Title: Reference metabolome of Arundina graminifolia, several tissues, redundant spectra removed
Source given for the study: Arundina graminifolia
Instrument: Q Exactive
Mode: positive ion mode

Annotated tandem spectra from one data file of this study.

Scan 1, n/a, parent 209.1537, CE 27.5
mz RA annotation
55.055 31 C4H7+ (loss of C9H14O2)
67.055 7 C5H7+ (loss of C8H14O2)
69.071 12 C5H9+ (loss of C8H12O2)
79.055 9 C6H7+ (loss of C7H14O2)
81.071 9 C6H9+ (loss of C7H12O2)
83.050 33 C5H7O+ (loss of C8H14O)
83.086 13 C6H11+ (loss of C7H10O2)
91.055 12 C7H7+ (loss of C6H14O2)
93.071 34 C7H9+ (loss of C6H12O2)
95.050 37 C6H7O+ (loss of C7H14O)
95.086 6 C7H11+ (loss of C6H10O2)
97.065 5 C6H9O+ (loss of C7H12O)
99.044 5 C5H7O2+ (loss of C8H14)
103.055 4 C8H7+ (loss of C5H14O2)
105.070 6 C8H9+ (loss of C5H12O2)
106.042 8
107.086 33 C8H11+ (loss of C5H10O2)
109.065 12 C7H9O+ (loss of C6H12O)
109.102 9 C8H13+ (loss of C5H8O2)
111.081 4 C7H11O+ (loss of C6H10O)
119.086 4 C9H11+ (loss of C4H10O2)
121.065 10 C8H9O+ (loss of C5H12O)
121.102 100 C9H13+ (loss of C4H8O2)
123.117 5 C9H15+ (loss of C4H6O2)
125.096 5 C8H13O+ (loss of C5H8O)
133.101 5 C10H13+ (loss of C3H8O2)
135.117 4 C10H15+ (loss of C3H6O2)
149.060 10
151.112 15 C10H15O+ (loss of C3H6O)
153.091 10 C9H13O2+ (loss of C4H8)
163.148 17 C12H19+ (loss of CH2O2)
167.143 24 C11H19O+ (loss of C2H2O)
173.133 5 C13H17+ (loss of 2 H2O)
177.055 8
191.143 10 C13H19O+ (loss of H2O)
209.154 22 precursor
The ion is C13H21O2+.

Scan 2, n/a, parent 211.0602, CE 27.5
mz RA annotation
53.039 10 C4H5+ (loss of C6H6O5)
55.019 8 C3H3O+ (loss of C7H8O4)
55.055 4 C4H7+ (loss of C6H4O5)
65.039 6 C5H5+ (loss of C5H6O5)
67.055 46 C5H7+ (loss of C5H4O5)
68.998 14 C3HO2+ (loss of C7H10O3)
69.034 4
79.055 24 C6H7+ (loss of C4H4O5)
81.034 12 C5H5O+ (loss of C5H6O4)
81.071 5 C6H9+ (loss of C4H2O5)
83.050 5 C5H7O+ (loss of C5H4O4)
91.055 6 C7H7+ (loss of C3H4O5)
95.050 60 C6H7O+ (loss of C4H4O4)
95.086 4 C7H11+ (loss of C3O5)
99.081 5
105.034 37 C7H5O+ (loss of C3H6O4)
105.045 5
105.070 4 C8H9+ (loss of C2H2O5)
108.021 4
109.029 17 C6H5O2+ (loss of C4H6O3)
109.065 4
109.102 7
119.086 4
123.044 84 C7H7O2+ (loss of C3H4O3)
133.029 18 C8H5O2+ (loss of C2H6O3)
133.101 5
137.060 5 C8H9O2+ (loss of C2H2O3)
137.096 9
139.039 8 C7H7O3+ (loss of C3H4O2)
151.039 100 C8H7O3+ (loss of C2H4O2)
155.107 3
165.055 8 C9H9O3+ (loss of CH2O2)
211.060 47 precursor
C10H11O5+; most likely C10H10O5 as [M+H]+. No structure assigned.

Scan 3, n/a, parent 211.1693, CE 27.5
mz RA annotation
55.055 15 C4H7+ (loss of C9H16O2)
57.071 3
59.050 3
67.055 5 C5H7+ (loss of C8H16O2)
69.071 7 C5H9+ (loss of C8H14O2)
69.910 6
71.050 47 C4H7O+ (loss of C9H16O)
79.055 5 C6H7+ (loss of C7H16O2)
81.034 5 C5H5O+ (loss of C8H18O)
81.071 14 C6H9+ (loss of C7H14O2)
83.050 4
83.086 12 C6H11+ (loss of C7H12O2)
91.055 6 C7H7+ (loss of C6H16O2)
93.070 19 C7H9+ (loss of C6H14O2)
95.086 21 C7H11+ (loss of C6H12O2)
97.065 11 C6H9O+ (loss of C7H14O)
99.045 100 C5H7O2+ (loss of C8H16)
99.081 4
105.070 8 C8H9+ (loss of C5H14O2)
107.086 21 C8H11+ (loss of C5H12O2)
109.102 6 C8H13+ (loss of C5H10O2)
111.081 3
119.086 18
123.081 6 C8H11O+ (loss of C5H12O)
123.117 5 C9H15+ (loss of C4H8O2)
127.039 7
133.101 29 C10H13+ (loss of C3H10O2)
135.117 67 C10H15+ (loss of C3H8O2)
137.096 3
141.091 19 C8H13O2+ (loss of C5H10)
153.128 6 C10H17O+ (loss of C3H6O)
169.049 4
169.101 4
175.148 37 C13H19+ (loss of 2 H2O)
193.159 8 C13H21O+ (loss of H2O)
211.170 8 precursor
C13H23O2+; most likely C13H22O2 as [M+H]+. No structure assigned.
